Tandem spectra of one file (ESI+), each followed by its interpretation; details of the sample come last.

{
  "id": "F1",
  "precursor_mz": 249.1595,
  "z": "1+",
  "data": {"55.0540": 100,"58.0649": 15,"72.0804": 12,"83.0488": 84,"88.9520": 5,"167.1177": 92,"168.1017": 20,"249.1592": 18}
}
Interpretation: Composition C14H21N2O2+; not identified further. tR 5.4 min.
Possible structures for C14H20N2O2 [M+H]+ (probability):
  Bohemamine H, CC=C(C)C(=O)NC1=CC(=O)C2(C)CCC(C)N12: 0.41
  CC(C)=CC(=O)NC1=CC(=O)C2(C)CCC(C)N12: 0.11
  C=CCN1CC2CN(C(=O)C3CC3C)CC2C1=O: 0.07
  none of these: 0.41
Peaks:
  55.0540: C4H7+
  58.0649: C3H8N+
  72.0804: C4H10N+
  83.0488: C5H7O+
  167.1177: C9H15N2O+ (loss of C5H6O)
  168.1017: C9H14NO2+ (loss of C5H7N)
  249.1592: C14H21N2O2+ (precursor)

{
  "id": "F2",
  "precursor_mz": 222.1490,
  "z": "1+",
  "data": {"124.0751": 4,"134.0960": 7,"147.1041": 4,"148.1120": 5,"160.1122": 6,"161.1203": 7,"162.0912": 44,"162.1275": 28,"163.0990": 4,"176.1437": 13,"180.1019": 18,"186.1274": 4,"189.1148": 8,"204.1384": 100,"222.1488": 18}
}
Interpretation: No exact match. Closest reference: 5-acetyl-2,6-dimethyl-2,3-dihydro-1H-pyridin-4-one, CC(=O)C1=C(C)NC(C)CC1=O ([M+H]+ 168.1019), shifted by +54.0470 (+C4H6). 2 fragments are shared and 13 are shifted. Ion C13H20NO2+, neutral C13H19NO2. The scaffold is a hypothesis. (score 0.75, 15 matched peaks). tR 5.5 min.
Peaks:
  134.0960: C9H12N+ (loss of C4H8O2)
  148.1120: C10H14N+ (loss of C3H6O2)
  160.1122: C11H14N+ (loss of C2H6O2)
  162.0912: C10H12NO+ (loss of C3H8O)
  162.1275: C11H16N+ (loss of C2H4O2)
  176.1437: C12H18N+ (loss of CH2O2)
  186.1274: C13H16N+ (loss of 2 H2O)
  204.1384: C13H18NO+ (loss of H2O)
  222.1488: C13H20NO2+ (precursor)

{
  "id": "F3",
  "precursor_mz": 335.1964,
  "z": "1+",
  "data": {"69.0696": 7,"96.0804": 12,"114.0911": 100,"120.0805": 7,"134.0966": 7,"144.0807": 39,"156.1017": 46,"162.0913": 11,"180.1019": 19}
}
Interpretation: Ion C18H27N2O4+, likely [M+H]+ of C18H26N2O4; structure open. Class: Benzene and substituted derivatives. tR 5.6 min.
Possible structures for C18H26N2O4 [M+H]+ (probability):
  CC(=O)NCCCCCC(=O)Nc1ccc(CCCC(=O)O)cc1 (in silico): 0.16
  none of these: 0.84
Peaks:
  69.0696: C5H9+
  96.0804: C6H10N+
  114.0911: C6H12NO+
  120.0805: C8H10N+
  134.0966: C9H12N+
  144.0807: C10H10N+
  156.1017: C8H14NO2+
  162.0913: C10H12NO+
  180.1019: C10H14NO2+

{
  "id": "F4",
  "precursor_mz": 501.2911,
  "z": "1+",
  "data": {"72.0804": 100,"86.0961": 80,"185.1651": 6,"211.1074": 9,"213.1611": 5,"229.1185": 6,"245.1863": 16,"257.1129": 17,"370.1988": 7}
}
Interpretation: Ion C23H41N4O8+, likely [M+H]+ of C23H40N4O8; structure open. tR 5.7 min.
Peaks:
  72.0804: C4H10N+
  86.0961: C5H12N+
  185.1651: C10H21N2O+
  211.1074: C10H15N2O3+
  229.1185: C10H17N2O4+
  245.1863: C12H25N2O3+
  257.1129: C11H17N2O5+

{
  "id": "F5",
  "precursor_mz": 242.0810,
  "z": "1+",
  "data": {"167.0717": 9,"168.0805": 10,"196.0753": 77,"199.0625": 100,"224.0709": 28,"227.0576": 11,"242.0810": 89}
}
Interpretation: Composition C14H12NO3+; not identified further. tR 5.7 min.
Possible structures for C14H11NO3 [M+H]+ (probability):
  1,3-dihydroxy-N-methylacridone, Cn1c2ccccc2c(=O)c2c(O)cc(O)cc21: 0.19
  1,3-dihydroxy-8-methyl-10H-acridin-9-one, Cc1cccc2[nH]c3cc(O)cc(O)c3c(=O)c12: 0.10
  1,3-dihydroxy-5-methyl-10H-acridin-9-one, Cc1cccc2c(=O)c3c(O)cc(O)cc3[nH]c12: 0.10
  1,3-dihydroxy-6-methyl-10H-acridin-9-one, Cc1ccc2c(=O)c3c(O)cc(O)cc3[nH]c2c1: 0.07
  none of these: 0.54
Peaks:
  168.0805: C12H10N+ (loss of C2H2O3)
  196.0753: C13H10NO+ (loss of CH2O2)
  199.0625: C12H9NO2+•
  224.0709: C14H10NO2+ (loss of H2O)
  227.0576: C13H9NO3+•
  242.0810: C14H12NO3+ (precursor)

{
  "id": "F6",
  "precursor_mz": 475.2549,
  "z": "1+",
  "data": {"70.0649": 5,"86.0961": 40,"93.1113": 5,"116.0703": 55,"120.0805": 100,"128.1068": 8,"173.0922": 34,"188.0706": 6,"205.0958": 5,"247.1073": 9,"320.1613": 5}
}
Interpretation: Ion C24H35N4O6+, likely [M+H]+ of C24H34N4O6; structure open. Class: Polypeptides. tR 5.7 min.
Peaks:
  70.0649: C4H8N+
  86.0961: C5H12N+
  116.0703: C5H10NO2+
  120.0805: C8H10N+
  128.1068: C7H14NO+
  173.0922: C7H13N2O3+
  188.0706: C11H10NO2+
  247.1073: C13H15N2O3+

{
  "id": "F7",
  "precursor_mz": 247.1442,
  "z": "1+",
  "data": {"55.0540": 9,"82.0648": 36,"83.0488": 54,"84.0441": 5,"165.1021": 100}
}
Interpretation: Composition C14H19N2O2+; not identified further. tR 5.7 min.
Peaks:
  55.0540: C4H7+
  82.0648: C5H8N+
  83.0488: C5H7O+
  84.0441: C4H6NO+
  165.1021: C9H13N2O+ (loss of C5H6O)

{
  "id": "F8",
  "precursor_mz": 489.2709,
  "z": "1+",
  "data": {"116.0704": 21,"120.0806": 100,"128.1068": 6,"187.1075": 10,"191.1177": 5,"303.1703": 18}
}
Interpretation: Ion C25H37N4O6+, likely [M+H]+ of C25H36N4O6; structure open. Class: Polypeptides. tR 5.8 min.
Possible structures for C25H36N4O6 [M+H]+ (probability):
  CC(=O)NC(CC(C)C)C(=O)NC(Cc1ccccc1)C(=O)NC(C)C(=O)N1CCCC1C(=O)O (in silico): 0.09
  CCC(C)C(NC(C)=O)C(=O)NC(Cc1ccccc1)C(=O)NC(C)C(=O)N1CCCC1C(=O)O (in silico): 0.05
  none of these: 0.86
Peaks:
  116.0704: C5H10NO2+
  120.0806: C8H10N+
  128.1068: C7H14NO+
  187.1075: C8H15N2O3+
  191.1177: C11H15N2O+
  303.1703: C17H23N2O3+

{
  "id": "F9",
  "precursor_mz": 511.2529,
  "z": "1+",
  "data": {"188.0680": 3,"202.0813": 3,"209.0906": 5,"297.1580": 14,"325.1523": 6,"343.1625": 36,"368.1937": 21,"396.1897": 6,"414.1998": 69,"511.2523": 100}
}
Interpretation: Ion C25H36N4NaO6+, likely [M+Na]+ of C25H36N4O6; structure open. Class: Polypeptides. tR 5.8 min.
Peaks:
  188.0680: C9H11NNaO2+
  202.0813: C7H12N3O4+
  325.1523: C17H22N2NaO3+
  343.1625: C17H24N2NaO4+
  368.1937: C19H27N3NaO3+
  396.1897: C20H27N3NaO4+
  414.1998: C20H29N3NaO5+ (loss of C5H7NO)
  511.2523: C25H36N4NaO6+ (precursor)

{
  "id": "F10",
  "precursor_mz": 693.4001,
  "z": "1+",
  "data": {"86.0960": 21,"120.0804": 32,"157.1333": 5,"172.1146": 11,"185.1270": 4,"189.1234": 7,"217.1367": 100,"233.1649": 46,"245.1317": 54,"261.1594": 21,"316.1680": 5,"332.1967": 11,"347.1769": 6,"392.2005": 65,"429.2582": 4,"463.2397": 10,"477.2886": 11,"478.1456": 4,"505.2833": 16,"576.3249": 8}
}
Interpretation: Ion C34H57N6O7S+, likely [M+H]+ of C34H56N6O7S; structure open. tR 5.9 min.
Peaks:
  86.0960: C5H12N+
  120.0804: C8H10N+
  157.1333: C8H17N2O+
  172.1146: C9H18NS+
  189.1234: C8H17N2O3+
  217.1367: C10H21N2OS+
  233.1649: C14H21N2O+
  261.1594: C15H21N2O2+
  316.1680: C14H26N3O3S+
  332.1967: C18H26N3O3+
  392.2005: C20H30N3O3S+
  429.2582: C21H37N2O7+
  505.2833: C26H41N4O4S+

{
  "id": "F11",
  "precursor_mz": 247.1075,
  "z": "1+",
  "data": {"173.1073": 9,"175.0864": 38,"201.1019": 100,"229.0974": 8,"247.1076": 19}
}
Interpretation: Ion C13H15N2O3+, likely [M+H]+ of C13H14N2O3; structure open. tR 6.0 min.
Possible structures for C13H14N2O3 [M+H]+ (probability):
  Cc1nc2cccc(OC(C)C(=O)O)c2nc1C (in silico): 0.06
  2-[(6-methoxyquinolin-8-yl)amino]propanoic acid, COc1cc(NC(C)C(=O)O)c2ncccc2c1: 0.04
  none of these: 0.90
Peaks:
  173.1073: C11H13N2+ (loss of C2H2O3)
  175.0864: C10H11N2O+ (loss of C3H4O2)
  201.1019: C12H13N2O+ (loss of CH2O2)
  229.0974: C13H13N2O2+ (loss of H2O)
  247.1076: C13H15N2O3+ (precursor)

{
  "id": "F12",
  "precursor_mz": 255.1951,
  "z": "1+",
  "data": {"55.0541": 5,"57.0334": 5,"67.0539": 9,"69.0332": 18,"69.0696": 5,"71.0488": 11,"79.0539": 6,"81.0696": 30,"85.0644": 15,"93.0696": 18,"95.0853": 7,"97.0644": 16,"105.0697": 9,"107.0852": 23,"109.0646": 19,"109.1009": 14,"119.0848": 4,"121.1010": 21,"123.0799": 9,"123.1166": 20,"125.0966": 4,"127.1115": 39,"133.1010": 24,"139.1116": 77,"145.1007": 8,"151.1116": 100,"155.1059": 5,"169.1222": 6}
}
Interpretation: Composition C15H27O3+; not identified further. tR 6.0 min.
Peaks:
  55.0541: C4H7+
  57.0334: C3H5O+
  67.0539: C5H7+
  69.0332: C4H5O+
  69.0696: C5H9+
  71.0488: C4H7O+
  79.0539: C6H7+
  81.0696: C6H9+
  85.0644: C5H9O+
  93.0696: C7H9+
  95.0853: C7H11+
  97.0644: C6H9O+
  105.0697: C8H9+
  107.0852: C8H11+
  109.0646: C7H9O+
  109.1009: C8H13+
  119.0848: C9H11+
  121.1010: C9H13+
  123.0799: C8H11O+
  123.1166: C9H15+
  125.0966: C8H13O+
  127.1115: C8H15O+
  133.1010: C10H13+
  139.1116: C9H15O+
  151.1116: C10H15O+
  155.1059: C9H15O2+
  169.1222: C10H17O2+ (loss of C5H10O)

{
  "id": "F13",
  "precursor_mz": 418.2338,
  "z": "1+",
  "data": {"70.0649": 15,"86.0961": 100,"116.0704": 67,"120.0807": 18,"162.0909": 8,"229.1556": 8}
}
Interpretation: Ion C22H32N3O5+, likely [M+H]+ of C22H31N3O5; structure open. tR 6.1 min.
Possible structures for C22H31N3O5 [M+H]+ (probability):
  CC(=O)NC(Cc1ccccc1)C(=O)NC(CC(C)C)C(=O)N1CCCC1C(=O)O (in silico): 0.10
  none of these: 0.90
Peaks:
  70.0649: C4H8N+
  86.0961: C5H12N+
  116.0704: C5H10NO2+
  120.0807: C8H10N+
  162.0909: C10H12NO+

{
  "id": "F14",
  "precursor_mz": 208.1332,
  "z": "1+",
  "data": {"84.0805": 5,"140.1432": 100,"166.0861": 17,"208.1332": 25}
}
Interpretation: Composition C12H18NO2+; not identified further. tR 6.1 min.
Peaks:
  84.0805: C5H10N+
  166.0861: C9H12NO2+ (loss of C3H6)
  208.1332: C12H18NO2+ (precursor)

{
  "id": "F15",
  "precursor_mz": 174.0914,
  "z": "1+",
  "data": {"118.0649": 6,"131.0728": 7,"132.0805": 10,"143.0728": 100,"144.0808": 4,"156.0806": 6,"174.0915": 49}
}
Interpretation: Composition C11H12NO+; not identified further. tR 6.4 min.
Peaks:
  118.0649: C8H8N+ (loss of C3H4O)
  132.0805: C9H10N+ (loss of C2H2O)
  143.0728: C10H9N+•
  144.0808: C10H10N+ (loss of CH2O)
  156.0806: C11H10N+ (loss of H2O)
  174.0915: C11H12NO+ (precursor)

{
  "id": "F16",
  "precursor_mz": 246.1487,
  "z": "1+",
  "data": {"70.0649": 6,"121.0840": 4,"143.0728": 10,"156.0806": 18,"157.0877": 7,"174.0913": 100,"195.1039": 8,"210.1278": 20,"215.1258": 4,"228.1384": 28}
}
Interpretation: Composition C15H20NO2+; not identified further. Class: Indoles and derivatives. tR 6.4 min.
Peaks:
  70.0649: C4H8N+
  143.0728: C10H9N+•
  156.0806: C11H10N+ (loss of C4H10O2)
  174.0913: C11H12NO+ (loss of C4H8O)
  210.1278: C15H16N+ (loss of 2 H2O)
  228.1384: C15H18NO+ (loss of H2O)

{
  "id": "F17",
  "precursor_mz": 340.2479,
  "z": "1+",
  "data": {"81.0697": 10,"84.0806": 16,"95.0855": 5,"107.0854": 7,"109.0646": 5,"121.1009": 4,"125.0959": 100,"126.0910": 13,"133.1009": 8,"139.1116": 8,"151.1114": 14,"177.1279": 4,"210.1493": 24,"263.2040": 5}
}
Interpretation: Composition C19H34NO4+; not identified further. tR 6.7 min.
Peaks:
  81.0697: C6H9+
  84.0806: C5H10N+
  95.0855: C7H11+
  107.0854: C8H11+
  109.0646: C7H9O+
  121.1009: C9H13+
  125.0959: C8H13O+
  126.0910: C7H12NO+
  133.1009: C10H13+
  139.1116: C9H15O+
  151.1114: C10H15O+
  177.1279: C12H17O+
  210.1493: C12H20NO2+

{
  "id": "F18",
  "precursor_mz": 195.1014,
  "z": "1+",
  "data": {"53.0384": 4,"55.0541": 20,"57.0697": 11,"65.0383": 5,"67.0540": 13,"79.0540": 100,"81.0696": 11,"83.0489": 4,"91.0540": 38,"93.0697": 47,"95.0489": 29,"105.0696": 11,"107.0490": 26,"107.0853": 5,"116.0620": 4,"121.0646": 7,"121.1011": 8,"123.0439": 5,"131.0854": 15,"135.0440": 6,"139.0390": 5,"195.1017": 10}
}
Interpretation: Composition C11H15O3+; not identified further. tR 7.6 min.
Peaks:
  53.0384: C4H5+
  55.0541: C4H7+
  57.0697: C4H9+
  65.0383: C5H5+
  67.0540: C5H7+
  79.0540: C6H7+
  81.0696: C6H9+
  83.0489: C5H7O+
  91.0540: C7H7+
  93.0697: C7H9+
  95.0489: C6H7O+
  105.0696: C8H9+ (loss of C3H6O3)
  107.0490: C7H7O+ (loss of C4H8O2)
  107.0853: C8H11+ (loss of C3H4O3)
  121.0646: C8H9O+ (loss of C3H6O2)
  121.1011: C9H13+ (loss of C2H2O3)
  123.0439: C7H7O2+ (loss of C4H8O)
  131.0854: C10H11+ (loss of CH2O2 + H2O)
  135.0440: C8H7O2+ (loss of C3H8O)
  139.0390: C7H7O3+ (loss of C4H8)
  195.1017: C11H15O3+ (precursor)

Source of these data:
Sample origin: Amycolatopsis japonicum
Instrument: Orbitrap ID-X
Preparation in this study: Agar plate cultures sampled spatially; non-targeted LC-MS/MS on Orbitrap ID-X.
Setting: agar plate
Project: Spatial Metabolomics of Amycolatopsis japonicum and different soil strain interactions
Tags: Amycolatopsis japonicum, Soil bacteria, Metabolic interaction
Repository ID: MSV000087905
